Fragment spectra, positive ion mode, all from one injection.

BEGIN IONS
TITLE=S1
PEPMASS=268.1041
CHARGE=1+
178.1854 5
155.9448 4
136.0613 100 C5H6N5+
119.0917 4
END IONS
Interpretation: Ion formula C10H14N5O4+; adduct and structure open. Retention time: 4.0 min.
Ranked candidates for C10H13N5O4 [M+H]+: 2-(hydroxymethyl)-5-(2-imino-1H-purin-9-yl)oxolane-3,4-diol, N=c1nc2c(c[nH]1)ncn2C1OC(CO)C(O)C1O (14%); Adenosine, Nc1ncnc2c1ncn2C1OC(CO)C(O)C1O (7%); Nc1nncc2c1ncn2C1OC(CO)C(O)C1O (4%); something else (75%)

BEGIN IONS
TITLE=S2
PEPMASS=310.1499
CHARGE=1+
264.8277 6
257.0457 5
142.0108 5
131.0698 100 C6H11O3+
127.0390 11 C6H7O3+
120.0809 9
113.0591 64 C6H9O2+
109.0276 6 C6H5O2+
97.0280 18 C5H5O2+
95.0485 24 C6H7O+
85.0332 10
85.0279 38 C4H5O2+
END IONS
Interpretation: Likely formula C12H20O8 ([M+NH4]+, ion C12H24NO8+). Retention time: 4.0 min.

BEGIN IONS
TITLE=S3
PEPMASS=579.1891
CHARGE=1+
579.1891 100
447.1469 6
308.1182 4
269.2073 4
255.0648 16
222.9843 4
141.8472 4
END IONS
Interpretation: No confident match or formula. Retention time: 4.3 min.

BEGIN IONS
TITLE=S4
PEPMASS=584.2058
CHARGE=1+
437.1494 16
325.0999 100 C18H17N2O2S+
308.0709 11 C9H14N3O9+
296.0693 10
293.0985 19
288.0633 13 C10H14N3O5S+
268.0783 9
259.1104 7
254.0624 12
231.0432 66
209.0048 14
205.0460 10 C7H13N2OS2+
181.0455 16
177.0320 21
149.0739 24 C5H13N2OS+
147.0581 61 C5H11N2OS+
130.0318 8 C5H8NOS+
118.0318 8 C4H8NOS+
END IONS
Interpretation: Likely formula C21H37N5O10S2 ([M+H]+, ion C21H38N5O10S2+). Likely class: Carboxylic acids and derivatives. Retention time: 5.0 min.
Ranked candidates for C21H37N5O10S2 [M+H]+: CC(C)(CO)C(O)C(=O)NCCC(=O)NCCSSCC(NC(=O)CCC(N)C(=O)O)C(=O)NCC(=O)O (in silico) (20%); something else (80%)

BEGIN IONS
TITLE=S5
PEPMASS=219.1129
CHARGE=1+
160.0755 100 C10H10NO+ from *CCc1c[nH]c2ccc(O)cc12
142.0646 3 C10H8N+ (C2H7NO2 lost)
132.0805 11 C9H10N+ (C3H5NO2 lost)
117.0573 3
115.0532 4 C9H7+
107.9715 2
106.9654 2
105.0701 3 C8H9+
END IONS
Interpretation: Neutral formula C12H14N2O2 ([M+H]+); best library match N-Acetylserotonin, SMILES CC(=O)NCCc1c[nH]c2ccc(O)cc12. Class: Organoheterocyclic compounds > Indoles and derivatives. Retention time: 5.2 min.

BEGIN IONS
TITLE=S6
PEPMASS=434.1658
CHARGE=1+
391.8859 7
272.1126 100 C12H18NO6+
254.1020 30 C12H16NO5+
236.0918 16 C12H14NO4+
218.0806 82 C12H12NO3+
200.0705 16 C12H10NO2+
172.0742 7 C11H10NO+
150.0545 58 C8H8NO2+
132.0440 30 C8H6NO+
122.0592 12 C7H8NO+
120.0438 12 C7H6NO+
99.0440 6 C5H7O2+
81.0331 5 C5H5O+
END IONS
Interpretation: Likely formula C18H27NO11 ([M+H]+, ion C18H28NO11+). Retention time: 5.2 min.
Ranked candidates for C18H27NO11 [M+H]+: O=C(O)c1ccccc1NCC(O)C(OC1OC(CO)C(O)C(O)C1O)C(O)CO (in silico) (11%); O=C(O)c1ccccc1NCC(O)C(O)C(O)COC1OC(CO)C(O)C(O)C1O (in silico) (6%); O=C(O)c1ccccc1NCC(O)C(O)C(CO)OC1OC(CO)C(O)C(O)C1O (in silico) (3%); something else (80%)

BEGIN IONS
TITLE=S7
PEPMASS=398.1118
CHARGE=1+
278.9020 3
201.0211 48 C8H9O4S+
173.0263 17 C7H9O3S+
129.0001 8 C5H5O2S+
115.0386 13 C5H7O3+
97.0279 100 C5H5O2+
END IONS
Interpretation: Tentative composition C14H24NO10S+. Retention time: 5.3 min.

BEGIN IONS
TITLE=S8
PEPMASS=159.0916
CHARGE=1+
159.0911 14 C10H11N2+ precursor
143.0716 4
142.0647 29 C10H8N+ (NH3 lost)
140.0486 6
132.0803 100 C9H10N+ (HCN lost)
131.0684 10
130.0647 46 C9H8N+ (CH3N lost)
125.9602 6
118.0651 3
117.0568 49 C8H7N+•
116.0495 3
115.0537 37 C9H7+ (CH4N2 lost)
114.9710 7
108.9579 4
107.9498 8
105.0692 4 C8H9+ (C2H2N2 lost)
103.0539 2
90.9473 15
END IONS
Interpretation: Likely formula C10H10N2 ([M+H]+, ion C10H11N2+). Likely class: Indoles and derivatives. Retention time: 5.6 min.
Ranked candidates for C10H10N2 [M+H]+: 1,2,3,4-tetrahydropyrrolo[2,3-b]indole, c1ccc2c3c([nH]c2c1)NCC3 (39%); 3-(aziridin-2-yl)-1H-indole, c1ccc2c(C3CN3)c[nH]c2c1 (10%); 2-(1H-indol-3-yl)ethanimine, N=CCc1c[nH]c2ccccc12 (6%); something else (45%)

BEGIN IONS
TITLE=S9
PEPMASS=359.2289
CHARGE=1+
185.1284 40 C9H17N2O2+
175.1073 30 C7H15N2O3+
175.0770 5
171.1123 20 C8H15N2O2+
157.1332 72 C8H17N2O+
143.1174 67 C7H15N2O+
129.1023 11 C6H13N2O+
117.8428 6
86.0960 100 C5H12N+
END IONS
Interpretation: Likely formula C16H30N4O5 ([M+H]+, ion C16H31N4O5+). Likely class: Polypeptides. Retention time: 5.7 min.

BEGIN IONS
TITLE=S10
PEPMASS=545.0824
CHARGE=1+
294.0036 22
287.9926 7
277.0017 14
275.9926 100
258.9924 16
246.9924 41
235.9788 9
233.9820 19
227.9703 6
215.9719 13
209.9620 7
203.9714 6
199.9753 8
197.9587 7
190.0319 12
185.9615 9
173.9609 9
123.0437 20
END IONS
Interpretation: No confident match or formula. Retention time: 5.8 min.

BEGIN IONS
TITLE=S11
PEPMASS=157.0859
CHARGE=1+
121.0642 6 C8H9O+ (2 H2O lost)
105.0443 20
103.0538 8 C8H7+ (3 H2O lost)
97.0277 11 C5H5O2+ (C3H8O lost)
96.9107 5
95.0486 100 C6H7O+ (C2H6O2 lost)
93.0693 50 C7H9+ (CH2O2 + H2O lost)
92.9477 7
91.0537 76 C7H7+ (CH6O3 lost)
END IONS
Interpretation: Ion formula C8H13O3+; adduct and structure open. Retention time: 6.1 min.

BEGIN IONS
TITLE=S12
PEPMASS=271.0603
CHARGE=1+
271.0598 100 C15H11O5+ precursor
217.7555 5
215.0699 46 C13H11O3+ (C2O2 lost)
162.0544 5
153.0176 10 C7H5O4+
149.0228 23 C8H5O3+
END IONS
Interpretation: Ion formula C15H11O5+; adduct and structure open. Retention time: 6.2 min.

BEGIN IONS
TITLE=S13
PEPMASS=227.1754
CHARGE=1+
209.1652 6
114.0908 45 C6H12NO+
107.0481 5 C7H7O+
100.1115 100 C6H14N+
86.0962 7 C5H12N+
83.0850 9 C6H11+
END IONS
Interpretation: Ion formula C12H23N2O2+; adduct and structure open. Retention time: 6.3 min.

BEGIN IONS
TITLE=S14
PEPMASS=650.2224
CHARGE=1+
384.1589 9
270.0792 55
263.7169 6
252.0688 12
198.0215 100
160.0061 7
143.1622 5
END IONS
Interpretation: No confident match or formula. Retention time: 6.4 min.

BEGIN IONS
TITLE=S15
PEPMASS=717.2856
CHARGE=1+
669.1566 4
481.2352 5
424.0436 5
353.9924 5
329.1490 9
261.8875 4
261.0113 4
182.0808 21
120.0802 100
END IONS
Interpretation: Unknown. Retention time: 7.0 min.

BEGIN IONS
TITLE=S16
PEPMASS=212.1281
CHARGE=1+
123.0799 26 C8H11O+ (C3H7NO2 lost)
97.9592 6
95.0850 100 C7H11+
95.0485 10 C6H7O+
93.0694 13 C7H9+
86.8937 5
81.0693 17 C6H9+
81.0330 22 C5H5O+
END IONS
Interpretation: Ion formula C11H18NO3+; adduct and structure open. Retention time: 7.1 min.

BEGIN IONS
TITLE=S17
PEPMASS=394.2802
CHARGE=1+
394.2798 29 C19H40NO7+ precursor
376.2691 63 C19H38NO6+ (H2O lost)
358.2586 100 C19H36NO5+ (2 H2O lost)
340.2481 38
335.9169 3
322.2371 9 C19H32NO3+ (H8O4 lost)
304.2275 10
223.1661 3
222.8953 3
206.0034 3
120.0806 6 C8H10N+
116.0790 3
116.0702 5 C5H10NO2+
104.0699 18 C4H10NO2+
100.1192 3
95.0851 3
86.0958 4 C5H12N+
86.0601 4
END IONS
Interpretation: Likely formula C19H39NO7 ([M+H]+, ion C19H40NO7+). Retention time: 7.3 min.

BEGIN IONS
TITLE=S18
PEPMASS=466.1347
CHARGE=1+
268.0813 13 C12H14NO6+
250.0720 8
249.7466 7
181.0493 100 C9H9O4+
141.1215 6
124.0392 22 C6H6NO2+
106.0281 10 C6H4NO+
END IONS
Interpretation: Ion formula C21H24NO11+; adduct and structure open. Likely class: Tannins. Retention time: 7.3 min.

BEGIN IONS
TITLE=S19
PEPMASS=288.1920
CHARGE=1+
218.2706 4
175.0789 4
143.1170 13 C7H15N2O+
132.1014 11 C6H14NO2+
129.1016 100 C6H13N2O+
86.0959 32 C5H12N+
END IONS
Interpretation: Likely formula C13H25N3O4 ([M+H]+, ion C13H26N3O4+). Likely class: Carboxylic acids and derivatives. Retention time: 7.4 min.
Ranked candidates for C13H25N3O4 [M+H]+: Gly-Val-Leu, CC(C)CC(NC(=O)C(NC(=O)CN)C(C)C)C(=O)O (32%); Gly-Val-Ile, CCC(C)C(NC(=O)C(NC(=O)CN)C(C)C)C(=O)O (7%); something else (61%)

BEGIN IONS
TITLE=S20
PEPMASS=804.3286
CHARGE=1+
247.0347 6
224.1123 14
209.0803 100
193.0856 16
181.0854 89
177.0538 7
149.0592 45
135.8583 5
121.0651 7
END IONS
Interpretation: Unassigned. Retention time: 7.4 min.

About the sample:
Instrument: Orbitrap Fusion
Method: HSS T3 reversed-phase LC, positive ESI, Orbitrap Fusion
Run type: pooled QC
Title: Sorghum Root Metabolomics
